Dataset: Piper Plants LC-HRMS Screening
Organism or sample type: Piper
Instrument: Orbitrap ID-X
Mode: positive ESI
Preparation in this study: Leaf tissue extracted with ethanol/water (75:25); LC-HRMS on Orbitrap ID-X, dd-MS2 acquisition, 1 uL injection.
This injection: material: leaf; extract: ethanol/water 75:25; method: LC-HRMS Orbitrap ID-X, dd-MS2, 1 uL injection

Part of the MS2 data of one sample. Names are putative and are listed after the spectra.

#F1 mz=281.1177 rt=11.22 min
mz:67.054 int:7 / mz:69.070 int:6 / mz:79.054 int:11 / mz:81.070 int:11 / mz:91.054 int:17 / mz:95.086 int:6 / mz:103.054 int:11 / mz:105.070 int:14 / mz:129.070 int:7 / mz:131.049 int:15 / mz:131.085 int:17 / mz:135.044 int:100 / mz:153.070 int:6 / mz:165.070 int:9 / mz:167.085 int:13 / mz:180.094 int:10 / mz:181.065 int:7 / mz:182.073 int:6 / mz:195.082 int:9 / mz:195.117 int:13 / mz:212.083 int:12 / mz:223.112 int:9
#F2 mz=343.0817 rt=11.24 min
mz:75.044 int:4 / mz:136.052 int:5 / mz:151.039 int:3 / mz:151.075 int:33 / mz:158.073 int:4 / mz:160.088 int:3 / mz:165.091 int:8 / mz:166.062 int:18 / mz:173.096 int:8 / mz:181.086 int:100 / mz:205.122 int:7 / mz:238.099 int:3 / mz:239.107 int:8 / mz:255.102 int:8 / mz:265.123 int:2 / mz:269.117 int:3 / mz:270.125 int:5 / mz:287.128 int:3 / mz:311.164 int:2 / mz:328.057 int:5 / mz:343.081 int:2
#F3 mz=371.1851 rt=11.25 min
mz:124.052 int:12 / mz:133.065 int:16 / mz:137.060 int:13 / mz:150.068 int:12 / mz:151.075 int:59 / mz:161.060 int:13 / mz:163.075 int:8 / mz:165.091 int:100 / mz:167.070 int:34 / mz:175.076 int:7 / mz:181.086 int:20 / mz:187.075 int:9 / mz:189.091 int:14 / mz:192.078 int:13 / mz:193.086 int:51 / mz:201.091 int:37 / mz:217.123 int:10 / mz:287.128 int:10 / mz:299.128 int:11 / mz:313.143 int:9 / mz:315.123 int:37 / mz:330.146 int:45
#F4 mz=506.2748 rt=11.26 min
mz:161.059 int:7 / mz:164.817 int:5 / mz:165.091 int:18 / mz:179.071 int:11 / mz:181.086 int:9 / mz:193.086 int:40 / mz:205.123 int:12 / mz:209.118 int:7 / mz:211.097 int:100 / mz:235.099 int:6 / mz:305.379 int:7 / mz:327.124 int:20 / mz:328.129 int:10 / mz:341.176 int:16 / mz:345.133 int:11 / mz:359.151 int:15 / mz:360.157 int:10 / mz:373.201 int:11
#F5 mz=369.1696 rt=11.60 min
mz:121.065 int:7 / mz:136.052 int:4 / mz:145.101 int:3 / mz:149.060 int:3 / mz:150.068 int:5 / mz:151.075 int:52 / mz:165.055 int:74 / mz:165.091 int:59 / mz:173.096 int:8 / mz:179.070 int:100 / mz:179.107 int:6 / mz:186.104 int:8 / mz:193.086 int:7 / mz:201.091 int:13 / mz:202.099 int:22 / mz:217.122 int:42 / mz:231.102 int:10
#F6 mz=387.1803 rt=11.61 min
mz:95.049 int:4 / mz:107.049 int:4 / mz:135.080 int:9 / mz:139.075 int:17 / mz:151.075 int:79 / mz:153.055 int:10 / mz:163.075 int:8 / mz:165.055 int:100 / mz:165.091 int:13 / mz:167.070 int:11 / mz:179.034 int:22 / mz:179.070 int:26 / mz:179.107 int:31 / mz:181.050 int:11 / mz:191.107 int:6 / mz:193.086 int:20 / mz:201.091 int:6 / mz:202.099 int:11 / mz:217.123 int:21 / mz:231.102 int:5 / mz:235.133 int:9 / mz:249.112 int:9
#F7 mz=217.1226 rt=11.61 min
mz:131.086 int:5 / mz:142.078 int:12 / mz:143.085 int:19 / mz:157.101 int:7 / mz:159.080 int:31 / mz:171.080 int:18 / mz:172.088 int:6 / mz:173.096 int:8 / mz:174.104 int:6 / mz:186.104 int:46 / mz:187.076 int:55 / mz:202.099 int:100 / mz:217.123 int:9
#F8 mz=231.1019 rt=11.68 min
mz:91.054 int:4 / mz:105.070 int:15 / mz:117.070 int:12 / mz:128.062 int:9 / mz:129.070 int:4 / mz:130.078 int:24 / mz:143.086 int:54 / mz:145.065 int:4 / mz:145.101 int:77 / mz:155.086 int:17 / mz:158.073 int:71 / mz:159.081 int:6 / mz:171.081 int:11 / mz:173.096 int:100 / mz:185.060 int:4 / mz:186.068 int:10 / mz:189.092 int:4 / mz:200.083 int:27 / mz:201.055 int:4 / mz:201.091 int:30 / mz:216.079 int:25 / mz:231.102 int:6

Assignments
F1 (281.1177): Ion formula probably C18H17O3+.
Annotated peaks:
67.054 = C5H7+
69.070 = C5H9+
79.054 = C6H7+
81.070 = C6H9+
91.054 = C7H7+
95.086 = C7H11+
103.054 = C8H7+
105.070 = C8H9+
129.070 = C10H9+
131.049 = C9H7O+
131.085 = C10H11+
135.044 = C8H7O2+
153.070 = C12H9+
165.070 = C13H9+
167.085 = C13H11+
181.065 = C13H9O+
195.117 = C15H15+ (C3H2O3 lost)
212.083 = C14H12O2+•
223.112 = C16H15O+ (C2H2O2 lost)
F2 (343.0817): Best formula C18H14O7 as [M+H]+; not identified further.
Annotated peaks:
166.062 = C9H10O3+•
255.102 = C16H15O3+ (C2O4 lost)
343.081 = C18H15O7+ (precursor)
F3 (371.1851): Ion formula C22H27O5+; adduct and structure open.
Annotated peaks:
124.052 = C7H8O2+•
133.065 = C9H9O+
137.060 = C8H9O2+
150.068 = C9H10O2+•
151.075 = C9H11O2+
161.060 = C10H9O2+
163.075 = C10H11O2+
165.091 = C10H13O2+
167.070 = C9H11O3+
175.076 = C11H11O2+
181.086 = C10H13O3+
187.075 = C12H11O2+
189.091 = C12H13O2+
192.078 = C11H12O3+•
193.086 = C11H13O3+
201.091 = C13H13O2+
217.123 = C14H17O2+
287.128 = C17H19O4+ (C5H8O lost)
299.128 = C18H19O4+ (C4H8O lost)
313.143 = C19H21O4+ (C3H6O lost)
315.123 = C18H19O5+ (C4H8 lost)
330.146 = C19H22O5+•
F4 (506.2748): Not annotated.
F5 (369.1696): Ion formula C22H25O5+; adduct and structure open.
Annotated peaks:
121.065 = C8H9O+
151.075 = C9H11O2+
165.055 = C9H9O3+
165.091 = C10H13O2+
173.096 = C12H13O+
179.070 = C10H11O3+
179.107 = C11H15O2+
193.086 = C11H13O3+
201.091 = C13H13O2+
202.099 = C13H14O2+•
217.122 = C14H17O2+
231.102 = C14H15O3+
F6 (387.1803): Level 3: related to the [M+H]+ ion of Kadsurin A, C=CCC1=CC2(OC)C(C)C(c3ccc4c(c3)OCO4)OC2(OC)CC1=O, with +CH2 (+14.0157 Da). Ion C22H27O6+, neutral C22H26O6. The link is tentative.
Annotated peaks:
107.049 = C7H7O+
135.080 = C9H11O+
139.075 = C8H11O2+
151.075 = C9H11O2+
163.075 = C10H11O2+
165.055 = C9H9O3+
165.091 = C10H13O2+
167.070 = C9H11O3+
179.070 = C10H11O3+
179.107 = C11H15O2+
191.107 = C12H15O2+
193.086 = C11H13O3+
202.099 = C13H14O2+•
217.123 = C14H17O2+
235.133 = C14H19O3+
F7 (217.1226): Ion formula C14H17O2+; adduct and structure open.
Annotated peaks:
131.086 = C10H11+ (C4H6O2 lost)
142.078 = C11H10+•
143.085 = C11H11+ (C3H6O2 lost)
157.101 = C12H13+ (C2H4O2 lost)
159.080 = C11H11O+ (C3H6O lost)
171.080 = C12H11O+ (C2H6O lost)
173.096 = C12H13O+ (C2H4O lost)
186.104 = C13H14O+•
187.076 = C12H11O2+ (C2H6 lost)
202.099 = C13H14O2+•
217.123 = C14H17O2+ (precursor)
F8 (231.1019): Ion formula C14H15O3+; adduct and structure open.
Annotated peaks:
91.054 = C7H7+
105.070 = C8H9+
117.070 = C9H9+
129.070 = C10H9+
130.078 = C10H10+•
143.086 = C11H11+ (C3H4O3 lost)
145.065 = C10H9O+ (C4H6O2 lost)
145.101 = C11H13+ (C3H2O3 lost)
155.086 = C12H11+ (C2H4O3 lost)
158.073 = C11H10O+•
159.081 = C11H11O+ (C3H4O2 lost)
171.081 = C12H11O+ (C2H4O2 lost)
173.096 = C12H13O+ (C2H2O2 lost)
185.060 = C12H9O2+ (C2H6O lost)
186.068 = C12H10O2+•
189.092 = C12H13O2+ (C2H2O lost)
200.083 = C13H12O2+•
201.055 = C12H9O3+ (C2H6 lost)
201.091 = C13H13O2+ (CH2O lost)
216.079 = C13H12O3+•
231.102 = C14H15O3+ (precursor)
